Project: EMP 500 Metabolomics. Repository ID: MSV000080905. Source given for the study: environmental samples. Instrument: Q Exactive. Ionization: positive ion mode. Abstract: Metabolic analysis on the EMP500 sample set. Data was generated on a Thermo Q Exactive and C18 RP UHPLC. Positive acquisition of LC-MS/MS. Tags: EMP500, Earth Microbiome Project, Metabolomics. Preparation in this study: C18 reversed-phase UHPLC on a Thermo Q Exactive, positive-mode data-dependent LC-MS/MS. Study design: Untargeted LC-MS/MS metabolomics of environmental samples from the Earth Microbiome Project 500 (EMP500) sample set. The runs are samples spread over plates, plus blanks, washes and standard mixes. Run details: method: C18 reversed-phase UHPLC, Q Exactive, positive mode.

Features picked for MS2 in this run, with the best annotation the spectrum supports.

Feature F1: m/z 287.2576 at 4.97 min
- +++ (20-50%): 55.0547 [C4H7+]; 85.1013 [C6H13+]; 93.0700 [C7H9+]; 97.0649 [C6H9O+]; 107.0856 [C8H11+]; 109.1013 [C8H13+]; 111.0805 [C7H11O+]; 123.1169; 139.1118 [C9H15O+]; 163.1483
- ++++ (>50%): 57.0704 [C4H9+]; 69.0702 [C5H9+]; 71.0858 [C5H11+]; 81.0701 [C6H9+]; 83.0857 [C6H11+]; 95.0856 [C7H11+]; 97.1013 [C7H13+]; 121.1012; 135.1169; 149.1326 [C11H17+]; 219.2110 [C16H27+ (loss of CH8O3)]; 237.2214 [C16H29O+ (loss of CH6O2)]
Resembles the [M+H]+ spectrum of 16-hydroxypalmitic acid (O=C(O)CCCCCCCCCCCCCCCO, m/z 273.2424); the precursor differs by +CH2. Ion C17H35O3+, neutral C17H34O3. Reads as one more CH2 (methylated form or homolog).

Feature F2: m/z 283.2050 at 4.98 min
- ++ (5-20%): 67.0546 [C5H7+]; 71.0858 [C5H11+]; 79.0545 [C6H7+]; 133.1013; 145.1011; 149.1326 [C11H17+]; 179.0342; 265.1950 [C20H25+ (loss of H2O)]
- +++ (20-50%): 57.0704 [C4H9+]; 69.0702 [C5H9+]; 81.0701 [C6H9+]; 93.0700 [C7H9+]; 95.0856 [C7H11+]; 107.0857 [C8H11+]; 109.1013 [C8H13+]; 123.1169; 135.1169; 175.1119 [C12H15O+]; 205.1953; 223.1485 [C17H19+ (loss of C3H8O)]
- ++++ (>50%): 121.1013; 283.2057 [precursor]
The ion is C20H27O+. Estimated probability 0.99.

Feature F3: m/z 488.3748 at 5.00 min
- +++ (20-50%): 81.0701 [C6H9+]; 93.0700 [C7H9+]; 105.0700 [C8H9+]; 119.0856 [C9H11+]; 123.1168; 131.0856; 159.1170; 161.1329 [C12H17+]; 185.1329 [C14H17+]; 187.1481 [C14H19+]; 253.1953 [C19H25+]; 255.2109 [C19H27+]; 271.2061 [C19H27O+]; 435.3287
- ++++ (>50%): 95.0855 [C7H11+]; 107.0857 [C8H11+]; 109.1013 [C8H13+]; 121.1012; 133.1013; 135.1170; 147.1169; 173.1325
Likely formula C30H46O4 ([M+NH4]+, ion C30H50NO4+). Likely class: Prenol lipids. Estimated probability 0.98.

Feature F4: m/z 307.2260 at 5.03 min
- ++ (5-20%): 55.0547 [C4H7+]; 119.0856 [C9H11+]; 121.1012
- +++ (20-50%): 67.0546 [C5H7+]; 69.0702 [C5H9+]; 79.0544 [C6H7+]; 81.0336 [C5H5O+]; 81.0700 [C6H9+]; 93.0700 [C7H9+]; 95.0492 [C6H7O+]; 95.0856 [C7H11+]; 105.0699 [C8H9+]; 107.0855 [C8H11+]; 109.1012 [C8H13+]; 125.0962 [C8H13O+]; 133.1012; 137.0963 [C9H13O+]; 307.2263 [precursor]
- ++++ (>50%): 123.0805 [C8H11O+]; 151.0755; 151.1118 [C10H15O+]; 275.2002 [C18H27O2+ (loss of CH4O)]
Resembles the [M+H-H2O]+ spectrum of FA 18:3;O2 (m/z 293.2111); the precursor differs by +CH2. Ion formula C19H31O3+. Likely change: one more CH2 (methylated form or homolog). The formula is firmer than the structure.

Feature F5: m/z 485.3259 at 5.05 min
- +++ (20-50%): 81.0700 [C6H9+]; 93.0699 [C7H9+]; 109.0648 [C7H9O+]; 121.1012; 123.1168; 147.1169; 149.0963 [C10H13O+]; 159.1169; 187.1117 [C13H15O+]; 189.1637 [C14H21+]; 253.1949 [C19H25+]; 255.2106 [C19H27+]; 271.2054 [C19H27O+]; 299.2000 [C20H27O2+]
- ++++ (>50%): 95.0855 [C7H11+]; 107.0855 [C8H11+]; 109.1012 [C8H13+]; 133.1012; 135.1168; 151.1119 [C10H15O+]; 173.1326; 235.1693 [C15H23O2+]
The ion is C30H45O5+. Estimated probability 1.00.

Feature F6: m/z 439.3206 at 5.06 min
- +++ (20-50%): 69.0702 [C5H9+]; 89.0597; 119.0857 [C9H11+]; 123.1168; 147.1169; 149.0963 [C10H13O+]; 159.1170; 161.1327 [C12H17+]; 173.1327; 187.1116; 269.1898
- ++++ (>50%): 81.0701 [C6H9+]; 93.0699 [C7H9+]; 95.0856 [C7H11+]; 107.0856 [C8H11+]; 109.1012 [C8H13+]; 121.1012; 133.1012; 135.1169; 323.1278; 421.3094 [C29H41O2+ (loss of H2O)]; 439.3239 [precursor]
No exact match. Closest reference: enoxolone, CC1(C(=O)O)CCC2(C)CCC3(C)C(=CC(=O)C4C5(C)CCC(O)C(C)(C)C5CCC43C)C2C1 ([M+H-H2O]+ 453.3363), shifted by -14.0157 (-CH2). That gives C29H43O3+. The formula is firmer than the structure.

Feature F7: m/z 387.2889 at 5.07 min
- + (<5%): 67.0545 [C5H7+]; 69.0702 [C5H9+]; 79.0544 [C6H7+]; 83.0857; 105.0700 [C8H9+]; 119.0856; 123.1167; 189.1637 [C14H21+]
- ++ (5-20%): 57.0704 [C4H9+]; 85.0649 [C5H9O+]; 95.0855 [C7H11+]; 109.1013 [C8H13+]; 121.1013; 133.1012; 135.1168; 207.1747 [C14H23O+]; 251.1626; 305.2482 [C20H33O2+ (loss of C5H6O)]
- +++ (20-50%): 93.0699 [C7H9+]; 107.0855 [C8H11+]
- ++++ (>50%): 81.0700 [C6H9+]; 137.1326 [C10H17+]
The ion is C25H39O3+. Estimated probability 1.00.

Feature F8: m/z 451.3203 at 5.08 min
- ++ (5-20%): 81.0700 [C6H9+]; 95.0856 [C7H11+]; 105.0699 [C8H9+]; 107.0855 [C8H11+]; 109.1012 [C8H13+]; 121.1012; 123.1167; 131.0856; 147.1169; 151.1118 [C10H15O+]; 159.1169; 171.1168 [C13H15+]; 185.1325 [C14H17+]; 211.1481 [C16H19+]; 255.2105 [C19H27+]; 299.1999 [C20H27O2+]; 451.3268
- +++ (20-50%): 93.0699 [C7H9+]; 135.1168; 253.1949 [C19H25+]
- ++++ (>50%): 133.1012; 173.1326
The ion is C30H43O3+. Estimated probability 0.99.

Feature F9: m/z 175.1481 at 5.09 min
- + (<5%): 55.0547 [C4H7+]; 67.0545 [C5H7+]; 83.0493; 83.0856; 87.0442; 120.0887; 131.0858; 134.1044; 147.0649
- ++ (5-20%): 69.0338; 69.0703 [C5H9+]; 79.0544 [C6H7+ (loss of C7H12)]; 91.0542 [C7H7+ (loss of C6H12)]; 93.0700 [C7H9+ (loss of C6H10)]; 147.1169
- +++ (20-50%): 81.0701 [C6H9+ (loss of C7H10)]; 95.0856 [C7H11+ (loss of C6H8)]; 105.0700 [C8H9+ (loss of C5H10)]; 107.0856 [C8H11+ (loss of C5H8)]; 133.1012
- ++++ (>50%): 119.0856 [C9H11+ (loss of C4H8)]; 175.1483 [precursor]
The ion is C13H19+. Estimated probability 1.00.
Structure candidates for C13H20O [M+H-H2O]+, most likely first: 2,5,5-trimethyl-1,3,6,7-tetrahydronaphthalen-2-ol, CC1(O)CC=C2C(=CCCC2(C)C)C1: 12%; CC1=CC2=CC(O)CC(C)(C)C2CC1 (in silico): 3%; something else: 85%

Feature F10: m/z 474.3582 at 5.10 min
- ++ (5-20%): 69.0702 [C5H9+]; 119.0857 [C9H11+]; 149.0963 [C10H13O+]; 161.1326 [C12H17+]; 187.1481 [C14H19+]; 439.3209 [C29H43O3+ (loss of H2O + NH3)]
- +++ (20-50%): 81.0700 [C6H9+]; 93.0700 [C7H9+]; 95.0855 [C7H11+]; 107.0856 [C8H11+]; 121.1012; 123.1168; 135.1168; 147.1169; 159.1169; 185.1325 [C14H17+]; 267.2101 [C20H27+]; 411.3271 [C28H43O2+ (loss of CH5NO2)]
- ++++ (>50%): 109.1012 [C8H13+]; 133.1012; 173.1325; 255.2106 [C19H27+]
The ion is C29H48NO4+. Estimated probability 0.97.

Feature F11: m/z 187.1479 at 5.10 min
- ++ (5-20%): 67.0546 [C5H7+]; 69.0701 [C5H9+]; 79.0542 [C6H7+]; 81.0700 [C6H9+]; 83.0856 [C6H11+]; 88.0216; 93.0698 [C7H9+ (loss of C7H10)]; 95.0854 [C7H11+ (loss of C7H8)]; 107.0855 [C8H11+ (loss of C6H8)]; 109.1012 [C8H13+ (loss of C6H6)]; 119.9754; 145.0646; 147.0440; 147.0652
- +++ (20-50%): 91.0542 [C7H7+ (loss of C7H12)]; 105.0699 [C8H9+ (loss of C6H10)]; 117.0699 [C9H9+ (loss of C5H10)]; 119.0855 [C9H11+ (loss of C5H8)]; 159.1170
- ++++ (>50%): 131.0856; 145.1013; 187.1481 [precursor]
The ion is C14H19+. Estimated probability 1.00.

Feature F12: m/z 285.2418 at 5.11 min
- +++ (20-50%): 67.0546 [C5H7+]; 71.0858 [C5H11+]; 99.0805 [C6H11O+]; 107.0856 [C8H11+]; 111.1168 [C8H15+]; 121.1011; 147.1169; 159.1171; 217.1953 [C16H25+ (loss of CH8O3)]; 267.2115
- ++++ (>50%): 57.0703 [C4H9+]; 69.0702 [C5H9+]; 81.0700 [C6H9+]; 83.0857 [C6H11+]; 85.1013 [C6H13+]; 95.0856 [C7H11+]; 97.1012 [C7H13+]; 109.1012 [C8H13+]; 113.0960 [C7H13O+]; 123.1168; 133.1012; 271.2264 [C16H31O3+ (loss of CH2)]
Likely formula C17H32O3 ([M+H]+, ion C17H33O3+). Estimated probability 0.87.
Structure candidates for C17H32O3 [M+H]+, most likely first: methyl 12-oxohexadecanoate, CCCCC(=O)CCCCCCCCCCC(=O)OC: 10%; methyl 11-oxohexadecanoate, CCCCCC(=O)CCCCCCCCCC(=O)OC: 3%; something else: 87%

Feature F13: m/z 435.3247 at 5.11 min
- ++ (5-20%): 119.0856 [C9H11+]; 137.1324 [C10H17+]; 185.1328 [C14H17+]; 187.1482 [C14H19+]
- +++ (20-50%): 81.0700 [C6H9+]; 93.0699 [C7H9+]; 95.0856 [C7H11+]; 105.0699 [C8H9+]; 107.0855 [C8H11+]; 121.1012; 123.1168; 131.0857; 145.1012; 147.1168; 159.1170; 161.1325 [C12H17+]; 173.0963 [C12H13O+]; 389.3217 [C29H41+ (loss of CH2O2)]
- ++++ (>50%): 109.1012 [C8H13+]; 133.1012; 135.1169; 173.1326
The ion is C30H43O2+. Estimated probability 1.00.

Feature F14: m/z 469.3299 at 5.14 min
- +++ (20-50%): 105.0700 [C8H9+]; 123.1168; 145.1013; 147.1169; 149.0963 [C10H13O+]; 151.1118 [C10H15O+]; 159.1170; 255.2105 [C19H27+]; 271.2054 [C19H27O+]
- ++++ (>50%): 81.0701 [C6H9+]; 93.0699 [C7H9+]; 95.0856 [C7H11+]; 107.0856 [C8H11+]; 109.1013 [C8H13+]; 121.1012; 133.1012; 135.1169; 173.1327; 187.1119 [C13H15O+]; 253.1951 [C19H25+]; 299.2003 [C20H27O2+]; 469.3290 [precursor]
Likely formula C30H44O4 ([M+H]+, ion C30H45O4+). Estimated probability 0.77.

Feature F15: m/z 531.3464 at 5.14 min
- ++ (5-20%): 81.0700 [C6H9+]; 93.0699 [C7H9+]; 105.0699 [C8H9+]; 107.0855 [C8H11+]; 121.1013; 133.1012; 135.1168; 143.0857 [C11H11+]; 147.0440 [C9H7O2+]; 191.0706 [C11H11O3+]; 199.0755 [C13H11O2+]; 289.1798 [C18H25O3+]; 513.3383 [C35H45O3+ (loss of H2O)]; 531.3543
- +++ (20-50%): 95.0855 [C7H11+]; 109.1012 [C8H13+]; 179.0703 [C10H11O3+]; 231.1018 [C14H15O3+]; 305.1743 [C18H25O4+]
- ++++ (>50%): 203.0703 [C12H11O3+]; 255.1380 [C17H19O2+]; 287.1638 [C18H23O3+]
Precursor ion composition C35H47O4+; no structure assigned.

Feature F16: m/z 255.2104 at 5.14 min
- ++ (5-20%): 81.0701 [C6H9+]; 93.0699 [C7H9+]; 95.0856 [C7H11+]; 105.0699 [C8H9+]; 107.0856 [C8H11+]; 109.1013 [C8H13+]; 119.0856 [C9H11+]; 121.1012; 123.1169; 131.0856; 135.1169; 145.1013; 161.1326 [C12H17+ (loss of C7H10)]; 171.1168 [C13H15+ (loss of C6H12)]; 185.1326 [C14H17+ (loss of C5H10)]; 199.1483 [C15H19+ (loss of C4H8)]; 213.1640 [C16H21+ (loss of C3H6)]
- +++ (20-50%): 133.1012; 147.1169; 159.1170
- ++++ (>50%): 173.1326; 255.2107 [precursor]
The ion is C19H27+. Likely class: Steroids and steroid derivatives. Estimated probability 1.00.

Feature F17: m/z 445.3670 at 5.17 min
- +++ (20-50%): 81.0701 [C6H9+]; 83.0857 [C6H11+]; 93.0699 [C7H9+]; 105.0699 [C8H9+]; 107.0857 [C8H11+]; 119.0857 [C9H11+]; 121.1013; 123.1168; 133.1013; 135.1170; 137.1328 [C10H17+]; 147.1170; 149.1329 [C11H17+]; 159.1169; 161.1327 [C12H17+]; 173.1326; 427.3659
- ++++ (>50%): 69.0702 [C5H9+]; 95.0856 [C7H11+]; 97.0649 [C6H9O+]; 109.0649 [C7H9O+]; 109.1013 [C8H13+]
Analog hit: Protopanaxadiol | CC(C)=CCCC(C)(O)C1CCC2(C)C1C(O)CC1C3(C)CCC(O)C(C)(C)C3CCC12C | [M+H-H2O]+ | delta +1.9793 | +O -CH2. That gives C29H49O3+. The link is tentative.

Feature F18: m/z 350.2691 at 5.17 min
- + (<5%): 81.0700 [C6H9+]; 95.0855 [C7H11+]; 145.1012; 151.1118 [C10H15O+]; 256.2142; 333.2426 [C21H33O3+ (loss of NH3)]
- ++ (5-20%): 89.0598; 125.0962 [C8H13O+]; 133.1012; 135.1168; 147.1169; 151.0967; 159.1170; 173.1326; 199.1482; 207.1380 [C13H19O2+]; 316.2351
- +++ (20-50%): 109.1013 [C8H13+]; 273.2211 [C19H29O+ (loss of C2H7NO2)]
- ++++ (>50%): 123.1169; 255.2107 [C19H27+ (loss of C2H9NO3)]; 315.2319 [C21H31O2+ (loss of H2O + NH3)]
The ion is C21H36NO3+. Estimated probability 1.00.

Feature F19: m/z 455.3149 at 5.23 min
- +++ (20-50%): 83.0858 [C6H11+]; 105.0700 [C8H9+]; 119.0857 [C9H11+]; 123.1168; 145.1014; 149.0963 [C10H13O+]; 149.1326 [C11H17+]; 159.1172; 161.1330 [C12H17+]; 187.1123 [C13H15O+]; 191.1795 [C14H23+]
- ++++ (>50%): 69.0702 [C5H9+]; 81.0701 [C6H9+]; 93.0700 [C7H9+]; 95.0856 [C7H11+]; 107.0856 [C8H11+]; 109.1013 [C8H13+]; 121.1013; 133.1013; 135.1169; 147.1169; 173.1327
The ion is C29H43O4+. Estimated probability 1.00.

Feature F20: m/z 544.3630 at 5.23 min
- ++ (5-20%): 147.1169; 403.3005 [C29H39O+]
- +++ (20-50%): 95.0856 [C7H11+]; 107.0857 [C8H11+]; 109.1013 [C8H13+]; 119.0857 [C9H11+]; 121.1013; 135.1169; 145.1014; 159.1171; 173.1327; 177.1641 [C13H21+]; 187.1484 [C14H19+]; 189.1640 [C14H21+]; 201.1277 [C14H17O+]; 215.1435 [C15H19O+]; 421.3102 [C29H41O2+]
- ++++ (>50%): 133.1013; 201.1639 [C15H21+]; 205.1589 [C14H21O+]; 431.2951 [C30H39O2+]; 449.3054 [C30H41O3+ (loss of C2H9NO3)]
Likely formula C32H46O6 ([M+NH4]+, ion C32H50NO6+). Estimated probability 0.99.

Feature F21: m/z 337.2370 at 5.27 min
- +++ (20-50%): 55.0547 [C4H7+]; 57.0705 [C4H9+]; 69.0701 [C5H9+]; 71.0859 [C5H11+]; 81.0701 [C6H9+]; 85.0650; 93.0699 [C7H9+]; 107.0856 [C8H11+]; 109.1013 [C8H13+]; 111.0807 [C7H11O+]; 119.0855 [C9H11+]; 121.1012; 133.1012; 135.1166; 147.1170; 151.1118 [C10H15O+]; 189.1121; 301.2160; 305.2118
- ++++ (>50%): 83.0857 [C6H11+]; 95.0856 [C7H11+]; 337.2373 [precursor]
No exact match. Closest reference: FA 18:3;O ([M+H]+ 295.2268), shifted by +42.0106 (+C2H2O). Formula C20H32O4, [M+H]+. The formula is firmer than the structure.

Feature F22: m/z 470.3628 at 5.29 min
- ++ (5-20%): 81.0701 [C6H9+]; 93.0699 [C7H9+]; 95.0856 [C7H11+]; 107.0856 [C8H11+]; 121.1013; 123.1169; 131.0857; 135.1169; 147.1169; 159.1170; 185.1326 [C14H17+]; 189.1276 [C13H17O+]; 318.2147; 435.3265 [C30H43O2+ (loss of H2O + NH3)]
- +++ (20-50%): 109.1013 [C8H13+]; 133.1013; 255.2108 [C19H27+]; 317.2111 [C20H29O3+]; 407.3317 [C29H43O+ (loss of CH5NO2)]; 453.3370 [C30H45O3+ (loss of NH3)]
- ++++ (>50%): 153.1275 [C10H17O+]; 173.1327
The ion is C30H48NO3+. Estimated probability 1.00.

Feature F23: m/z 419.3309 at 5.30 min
- + (<5%): 122.1045; 131.0856; 239.1794 [C18H23+]
- ++ (5-20%): 79.0544 [C6H7+]; 81.0701 [C6H9+]; 93.0700 [C7H9+]; 95.0856 [C7H11+]; 105.0699 [C8H9+]; 107.0493 [C7H7O+]; 107.0856 [C8H11+]; 109.1013 [C8H13+]; 119.0857 [C9H11+]; 135.1169; 145.1012; 147.1171; 159.1170; 173.1324; 185.1326 [C14H17+]; 281.2260 [C21H29+]
- +++ (20-50%): 133.1013; 163.1118 [C11H15O+]
- ++++ (>50%): 121.1013
Tentative composition C30H43O+. Estimated probability 0.74.

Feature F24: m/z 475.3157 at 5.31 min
- ++ (5-20%): 69.0702 [C5H9+]; 81.0701 [C6H9+]; 83.0858 [C6H11+]; 93.0700 [C7H9+]; 95.0856 [C7H11+]; 105.0699 [C8H9+]; 107.0856 [C8H11+]; 109.1013 [C8H13+]; 119.0857 [C9H11+]; 121.1012; 123.1168; 133.1011; 135.1169; 145.1016; 147.1170; 149.1327 [C11H17+]; 159.1170; 161.1328 [C12H17+]; 173.1326; 191.1794 [C14H23+]
- +++ (20-50%): 315.2321 [C21H31O2+]
- ++++ (>50%): 475.3200 [precursor]
Likely formula C30H44O3 ([M+Na]+, ion C30H44NaO3+). Another ion of the same compound would help confirm this. Estimated probability 0.91.

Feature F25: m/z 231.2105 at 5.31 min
- + (<5%): 149.0711
- ++ (5-20%): 55.0547 [C4H7+]; 67.0545 [C5H7+]; 69.0702 [C5H9+]; 79.0544 [C6H7+]; 83.0857 [C6H11+]; 93.0700 [C7H9+]; 105.0701 [C8H9+]; 133.1011; 147.1177; 161.1327 [C12H17+ (loss of C5H10)]; 175.1483 [C13H19+ (loss of C4H8)]
- +++ (20-50%): 81.0701 [C6H9+]; 97.1013 [C7H13+]; 107.0856 [C8H11+]; 109.1012 [C8H13+]; 123.1169
- ++++ (>50%): 95.0856 [C7H11+]; 121.1013; 135.1169; 149.1327 [C11H17+ (loss of C6H10)]; 231.2109 [precursor]
The ion is C17H27+. Estimated probability 1.00.
